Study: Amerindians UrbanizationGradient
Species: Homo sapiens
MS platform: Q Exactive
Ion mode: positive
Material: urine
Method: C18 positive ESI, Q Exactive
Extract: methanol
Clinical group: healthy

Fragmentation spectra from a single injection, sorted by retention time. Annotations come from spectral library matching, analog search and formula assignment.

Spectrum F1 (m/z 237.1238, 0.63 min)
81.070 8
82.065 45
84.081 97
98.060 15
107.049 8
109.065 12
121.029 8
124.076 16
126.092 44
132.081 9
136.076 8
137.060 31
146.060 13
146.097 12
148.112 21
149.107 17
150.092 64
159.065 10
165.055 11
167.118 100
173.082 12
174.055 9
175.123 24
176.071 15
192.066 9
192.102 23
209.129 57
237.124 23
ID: Assigned ions: 167.118 C9H15N2O+, 150.092 C9H12NO+, 84.081 C5H10N+. Tentative composition C12H17N2O3+. Estimated probability 0.78.

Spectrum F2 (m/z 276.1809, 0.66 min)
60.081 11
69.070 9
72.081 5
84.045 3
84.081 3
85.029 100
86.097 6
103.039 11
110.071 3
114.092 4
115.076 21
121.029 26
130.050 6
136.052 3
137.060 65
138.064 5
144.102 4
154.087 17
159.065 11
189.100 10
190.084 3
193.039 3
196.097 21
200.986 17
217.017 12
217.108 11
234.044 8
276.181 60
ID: CAR 6:0;O, C13H25NO5, [M+H]+; acylcarnitine by its class-specific fragments.

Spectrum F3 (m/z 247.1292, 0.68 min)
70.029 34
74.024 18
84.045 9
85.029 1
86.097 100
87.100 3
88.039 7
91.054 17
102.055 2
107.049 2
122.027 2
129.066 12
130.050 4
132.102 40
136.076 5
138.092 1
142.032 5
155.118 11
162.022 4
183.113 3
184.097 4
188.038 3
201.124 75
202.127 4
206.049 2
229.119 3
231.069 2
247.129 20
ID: Peaks explained: 201.124 C9H17N2O3+, 86.097 C5H12N+. Composition C10H19N2O5+; not identified further. Estimated probability 1.00.

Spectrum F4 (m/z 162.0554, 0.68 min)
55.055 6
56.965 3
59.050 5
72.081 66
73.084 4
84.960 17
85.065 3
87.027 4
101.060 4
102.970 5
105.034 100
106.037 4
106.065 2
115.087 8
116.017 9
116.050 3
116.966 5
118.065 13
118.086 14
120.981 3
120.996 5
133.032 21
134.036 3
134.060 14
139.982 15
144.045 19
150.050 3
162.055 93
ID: Composition C9H8NO2+; not identified further. Estimated probability 0.91.
Possible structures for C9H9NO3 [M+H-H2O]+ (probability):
  Hippuric acid, O=C(O)CNC(=O)c1ccccc1, p=11%
  something else, p=89%

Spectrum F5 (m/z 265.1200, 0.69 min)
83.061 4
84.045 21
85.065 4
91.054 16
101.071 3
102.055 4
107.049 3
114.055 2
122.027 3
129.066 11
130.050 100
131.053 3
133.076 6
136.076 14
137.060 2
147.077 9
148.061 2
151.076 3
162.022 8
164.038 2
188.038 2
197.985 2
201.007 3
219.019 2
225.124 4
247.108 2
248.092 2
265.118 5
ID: Assigned ions: 130.050 C5H8NO3+, 84.045 C4H6NO+. [M+H]+, C13H16N2O4, C(CC(NC(=O)Cc1ccccc1)C(=O)O)C(N)=O, Phenylacetylglutamine [level 2]

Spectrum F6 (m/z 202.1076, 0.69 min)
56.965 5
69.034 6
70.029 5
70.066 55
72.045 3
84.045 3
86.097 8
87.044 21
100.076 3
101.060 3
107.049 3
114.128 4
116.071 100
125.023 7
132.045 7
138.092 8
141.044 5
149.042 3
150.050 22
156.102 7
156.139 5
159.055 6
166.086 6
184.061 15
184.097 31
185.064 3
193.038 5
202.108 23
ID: Fragment formulas: 184.097 C9H14NO3+, 116.071 C5H10NO2+, 70.066 C4H8N+. Composition C9H16NO4+; not identified further. Estimated probability 1.00.

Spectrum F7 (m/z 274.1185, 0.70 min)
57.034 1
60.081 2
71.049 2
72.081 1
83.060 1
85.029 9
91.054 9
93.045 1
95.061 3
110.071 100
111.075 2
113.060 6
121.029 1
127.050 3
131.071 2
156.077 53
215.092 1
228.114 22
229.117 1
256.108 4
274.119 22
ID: Level 2: C14H15N3O3 | [M+H]+ | O=C(Cc1ccccc1)NC(Cc1cnc[nH]1)C(=O)O

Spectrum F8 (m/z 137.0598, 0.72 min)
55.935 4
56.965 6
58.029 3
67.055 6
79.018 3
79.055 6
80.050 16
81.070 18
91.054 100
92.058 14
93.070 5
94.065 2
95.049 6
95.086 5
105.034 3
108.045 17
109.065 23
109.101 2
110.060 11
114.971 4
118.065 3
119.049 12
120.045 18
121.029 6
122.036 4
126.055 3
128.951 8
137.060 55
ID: Composition C8H9O2+; not identified further. Possibly formed in the source. Estimated probability 1.00.

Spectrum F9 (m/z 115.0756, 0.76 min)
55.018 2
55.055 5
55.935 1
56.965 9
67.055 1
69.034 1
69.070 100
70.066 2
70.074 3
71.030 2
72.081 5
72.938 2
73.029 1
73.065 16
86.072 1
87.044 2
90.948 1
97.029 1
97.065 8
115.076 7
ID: Main product ions: 97.065 C6H9O+, 73.065 C4H9O+, 69.070 C5H9+, 55.055 C4H7+. Composition C6H11O2+; not identified further. Estimated probability 1.00.

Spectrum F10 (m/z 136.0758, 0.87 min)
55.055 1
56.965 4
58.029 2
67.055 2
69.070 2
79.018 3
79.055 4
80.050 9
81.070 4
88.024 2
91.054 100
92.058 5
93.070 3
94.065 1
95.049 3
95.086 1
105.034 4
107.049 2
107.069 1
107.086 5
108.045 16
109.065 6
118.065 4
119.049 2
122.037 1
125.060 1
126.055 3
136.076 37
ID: Composition C8H10NO+; not identified further. Estimated probability 1.00.

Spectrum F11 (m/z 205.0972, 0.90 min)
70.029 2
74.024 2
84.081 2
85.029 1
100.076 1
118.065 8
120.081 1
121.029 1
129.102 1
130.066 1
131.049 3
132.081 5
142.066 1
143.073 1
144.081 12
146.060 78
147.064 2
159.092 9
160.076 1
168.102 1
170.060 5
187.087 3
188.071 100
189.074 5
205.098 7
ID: Assigned ions: 188.071 C11H10NO2+, 159.092 C10H11N2+, 146.060 C9H8NO+, 144.081 C10H10N+. Putatively Tryptophan (C11H12N2O2, [M+H]+): NC(Cc1c[nH]c2ccccc12)C(=O)O The isomer O=C(O)CNCc1c[nH]c2ccccc12 fits about as well.

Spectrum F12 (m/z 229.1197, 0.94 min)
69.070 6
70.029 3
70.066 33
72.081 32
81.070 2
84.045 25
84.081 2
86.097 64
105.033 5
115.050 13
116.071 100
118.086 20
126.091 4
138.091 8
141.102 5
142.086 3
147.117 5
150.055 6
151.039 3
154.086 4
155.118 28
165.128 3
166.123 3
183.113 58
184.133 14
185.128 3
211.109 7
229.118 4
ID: Peaks explained: 116.071 C5H10NO2+, 86.097 C5H12N+. Ion C10H17N2O4+, likely [M+H]+ of C10H16N2O4; structure open. Class: Carboxylic acids and derivatives. Estimated probability 0.88.
Possible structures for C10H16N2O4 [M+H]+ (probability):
  Pyroglutamylvaline, CC(C)C(NC(=O)C1CCC(=O)N1)C(=O)O, p=24%
  Hydroxyprolyl-Proline, O=C(O)C1CCCN1C(=O)C1CC(O)CN1, p=3%
  CC(C)C(N)C(=O)N1C(=O)CCC1C(=O)O, p=3%
  something else, p=70%

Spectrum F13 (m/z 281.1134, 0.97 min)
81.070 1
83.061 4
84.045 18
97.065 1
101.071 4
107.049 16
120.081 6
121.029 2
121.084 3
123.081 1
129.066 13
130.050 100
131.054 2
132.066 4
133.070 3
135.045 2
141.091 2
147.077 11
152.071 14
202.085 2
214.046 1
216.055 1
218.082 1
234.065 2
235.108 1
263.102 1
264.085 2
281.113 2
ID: Main product ions: 152.071 C8H10NO2+, 130.050 C5H8NO3+, 107.049 C7H7O+, 84.045 C4H6NO+. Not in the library, but it fragments like FA 9:4 amide of glutamine offset by +1.9793 = +O -CH2. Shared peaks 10, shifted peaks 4. Ion C13H17N2O5+, neutral C13H16N2O5. The formula is firmer than the structure.

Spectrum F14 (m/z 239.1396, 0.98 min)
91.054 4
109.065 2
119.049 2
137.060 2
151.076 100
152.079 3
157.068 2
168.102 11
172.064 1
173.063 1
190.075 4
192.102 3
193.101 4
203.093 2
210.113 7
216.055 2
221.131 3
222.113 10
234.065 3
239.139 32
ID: Ion C12H19N2O3+, likely [M+H]+ of C12H18N2O3; structure open. Estimated probability 0.96.
Possible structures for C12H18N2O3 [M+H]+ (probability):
  COc1cc(CCNC(=O)CCN)ccc1O (in silico), p=14%
  COc1ccc(CCNC(=O)CCN)cc1O (in silico), p=3%
  something else, p=83%

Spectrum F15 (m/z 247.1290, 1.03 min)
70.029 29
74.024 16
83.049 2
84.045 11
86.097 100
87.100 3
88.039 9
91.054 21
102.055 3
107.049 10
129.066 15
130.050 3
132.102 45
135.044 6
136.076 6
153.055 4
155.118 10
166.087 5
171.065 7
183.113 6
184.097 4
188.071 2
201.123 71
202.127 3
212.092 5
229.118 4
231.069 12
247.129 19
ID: Assigned ions: 201.123 C9H17N2O3+, 132.102 C6H14NO2+, 86.097 C5H12N+, 70.029 C3H4NO+. Ion C10H19N2O5+, likely [M+H]+ of C10H18N2O5; structure open. Estimated probability 0.96.
Possible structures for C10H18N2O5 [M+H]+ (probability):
  beta-Aspartylleucine, CC(C)CC(NC(=O)CC(N)C(=O)O)C(=O)O, p=43%
  Asp-Ile, CCC(C)C(NC(=O)C(N)CC(=O)O)C(=O)O, p=3%
  something else, p=54%

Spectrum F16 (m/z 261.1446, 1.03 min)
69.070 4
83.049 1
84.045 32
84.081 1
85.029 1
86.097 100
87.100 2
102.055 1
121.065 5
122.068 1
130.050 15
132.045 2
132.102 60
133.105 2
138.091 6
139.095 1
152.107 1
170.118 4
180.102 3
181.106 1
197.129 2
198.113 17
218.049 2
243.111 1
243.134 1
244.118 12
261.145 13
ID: Losses: H3N (ammonia) to 244.118. Diagnostic: 86.097 leucine/isoleucine immonium. [M+H]+, C11H20N2O5, CC(C)CC(N=C(O)CCC(N)C(=O)O)C(=O)O, gamma-Glutamylleucine [level 2] Isomers are not excluded. Compound class: Organic acids and derivatives > Carboxylic acids and derivatives.

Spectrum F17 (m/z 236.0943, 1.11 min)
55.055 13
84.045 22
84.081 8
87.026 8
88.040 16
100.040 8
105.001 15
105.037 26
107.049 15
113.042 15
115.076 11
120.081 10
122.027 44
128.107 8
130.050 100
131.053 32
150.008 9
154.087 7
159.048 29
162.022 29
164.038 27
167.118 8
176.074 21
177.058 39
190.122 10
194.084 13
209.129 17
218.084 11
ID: Ion C9H18NO4S+, likely [M+H]+ of C9H17NO4S; structure open. Class: Carboxylic acids and derivatives. Estimated probability 0.95.
Possible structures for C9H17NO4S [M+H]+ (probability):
  2-acetamido-3-(4-hydroxybutan-2-ylsulfanyl)propanoic acid, CC(=O)NC(CSC(C)CCO)C(=O)O, p=12%
  CC(=O)NC(CSCC(C)CO)C(=O)O, p=5%
  something else, p=83%

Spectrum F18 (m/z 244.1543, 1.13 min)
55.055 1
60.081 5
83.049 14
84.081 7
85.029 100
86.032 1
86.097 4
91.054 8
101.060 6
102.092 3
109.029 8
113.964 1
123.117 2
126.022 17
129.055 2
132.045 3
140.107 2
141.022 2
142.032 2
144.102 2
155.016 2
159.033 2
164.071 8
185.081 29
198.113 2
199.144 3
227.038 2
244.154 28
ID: Main product ions: 185.081 C9H13O4+, 109.029 C6H5O2+, 85.029 C4H5O2+, 83.049 C5H7O+. Fragments are those of a acylcarnitine. Mass fits CAR 5:1, C12H21NO4, as [M+H]+. Double-bond position and branching are not determined.

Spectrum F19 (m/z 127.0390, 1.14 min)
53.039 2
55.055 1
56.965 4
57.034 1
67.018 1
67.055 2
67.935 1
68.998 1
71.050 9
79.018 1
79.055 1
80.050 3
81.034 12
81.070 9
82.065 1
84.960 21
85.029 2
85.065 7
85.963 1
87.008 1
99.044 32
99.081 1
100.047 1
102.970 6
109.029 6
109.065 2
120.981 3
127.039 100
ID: Composition C6H7O3+; not identified further. Estimated probability 1.00.

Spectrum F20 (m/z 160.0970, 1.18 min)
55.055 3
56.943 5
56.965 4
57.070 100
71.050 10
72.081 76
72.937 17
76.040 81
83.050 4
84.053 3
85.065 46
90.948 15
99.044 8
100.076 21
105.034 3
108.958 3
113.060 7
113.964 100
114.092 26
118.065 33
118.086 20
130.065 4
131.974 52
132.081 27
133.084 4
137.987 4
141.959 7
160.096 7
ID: Ion C7H14NO3+, likely [M+H]+ of C7H13NO3; structure open. Class: Carboxylic acids and derivatives. Estimated probability 0.96.
Possible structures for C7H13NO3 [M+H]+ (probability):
  Gly-C5:0, CCCCC(=O)NCC(=O)O, p=29%
  Isovalerylglycine, CC(C)CC(=O)NCC(=O)O, p=15%
  2-methylbutyrylglycine, CCC(C)C(=O)NCC(=O)O, p=5%
  something else, p=51%

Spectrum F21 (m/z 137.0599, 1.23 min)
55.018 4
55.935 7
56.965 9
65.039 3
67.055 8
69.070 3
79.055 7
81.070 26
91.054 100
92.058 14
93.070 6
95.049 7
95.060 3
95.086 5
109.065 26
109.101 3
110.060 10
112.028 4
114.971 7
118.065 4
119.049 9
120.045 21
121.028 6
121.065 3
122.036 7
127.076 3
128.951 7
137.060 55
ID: Composition C8H9O2+; not identified further. Possibly formed in the source. Estimated probability 1.00.

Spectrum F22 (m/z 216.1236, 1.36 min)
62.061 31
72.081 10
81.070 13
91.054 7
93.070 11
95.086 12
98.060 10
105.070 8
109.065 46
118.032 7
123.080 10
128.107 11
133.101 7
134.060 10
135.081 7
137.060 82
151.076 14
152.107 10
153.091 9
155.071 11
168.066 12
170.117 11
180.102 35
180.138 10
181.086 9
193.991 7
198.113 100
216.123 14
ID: Composition C10H18NO4+; not identified further. Estimated probability 1.00.
